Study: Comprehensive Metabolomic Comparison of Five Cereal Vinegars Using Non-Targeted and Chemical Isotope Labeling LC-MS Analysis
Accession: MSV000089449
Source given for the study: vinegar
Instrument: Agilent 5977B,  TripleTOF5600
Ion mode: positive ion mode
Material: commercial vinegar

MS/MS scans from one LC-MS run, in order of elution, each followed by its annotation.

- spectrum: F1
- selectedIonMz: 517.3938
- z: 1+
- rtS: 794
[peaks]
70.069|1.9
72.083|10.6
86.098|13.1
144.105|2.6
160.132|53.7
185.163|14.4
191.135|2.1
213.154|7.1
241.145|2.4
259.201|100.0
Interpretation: Peaks explained: 259.201 C13H27N2O3+, 86.098 C5H12N+. Composition C26H53N4O6+; not identified further. Confidence 0.99.

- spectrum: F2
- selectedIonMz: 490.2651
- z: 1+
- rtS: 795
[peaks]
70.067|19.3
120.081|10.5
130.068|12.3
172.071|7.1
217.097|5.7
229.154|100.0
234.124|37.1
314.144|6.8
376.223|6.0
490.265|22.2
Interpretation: Likely formula C24H35N5O6 ([M+H]+, ion C24H36N5O6+). Confidence 0.97.
Chance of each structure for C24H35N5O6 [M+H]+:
CCC(C)C(NC(=O)C1CCCN1C(=O)C(Cc1ccccc1)NC(=O)C(N)CC(N)=O)C(=O)O (in silico), p=0.06
CC(C)CC(NC(=O)C1CCCN1C(=O)C(Cc1ccccc1)NC(=O)C(N)CC(N)=O)C(=O)O (in silico), p=0.04
not listed, p=0.90

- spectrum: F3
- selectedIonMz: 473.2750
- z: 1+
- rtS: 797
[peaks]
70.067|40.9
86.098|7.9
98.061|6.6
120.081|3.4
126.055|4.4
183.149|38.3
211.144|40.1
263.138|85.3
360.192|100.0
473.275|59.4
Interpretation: Likely formula C25H36N4O5 ([M+H]+, ion C25H37N4O5+). Confidence 0.98.
Chance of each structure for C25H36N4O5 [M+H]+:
CCC(C)C(N)C(=O)N1CCCC1C(=O)N1CCCC1C(=O)NC(Cc1ccccc1)C(=O)O (in silico), p=0.06
CC(C)CC(N)C(=O)N1CCCC1C(=O)N1CCCC1C(=O)NC(Cc1ccccc1)C(=O)O (in silico), p=0.05
not listed, p=0.89

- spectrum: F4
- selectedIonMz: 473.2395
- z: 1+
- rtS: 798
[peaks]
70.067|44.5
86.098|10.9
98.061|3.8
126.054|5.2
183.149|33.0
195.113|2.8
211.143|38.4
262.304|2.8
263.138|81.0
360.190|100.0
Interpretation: Composition C24H33N4O6+; not identified further. Another ion of the same compound would help confirm this. Confidence 0.93.

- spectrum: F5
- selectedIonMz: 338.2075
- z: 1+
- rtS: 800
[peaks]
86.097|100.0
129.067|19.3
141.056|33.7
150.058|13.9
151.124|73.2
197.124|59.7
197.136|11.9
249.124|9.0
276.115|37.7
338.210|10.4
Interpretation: Composition C17H28N3O4+; not identified further. Another ion of the same compound would help confirm this. Confidence 0.94.
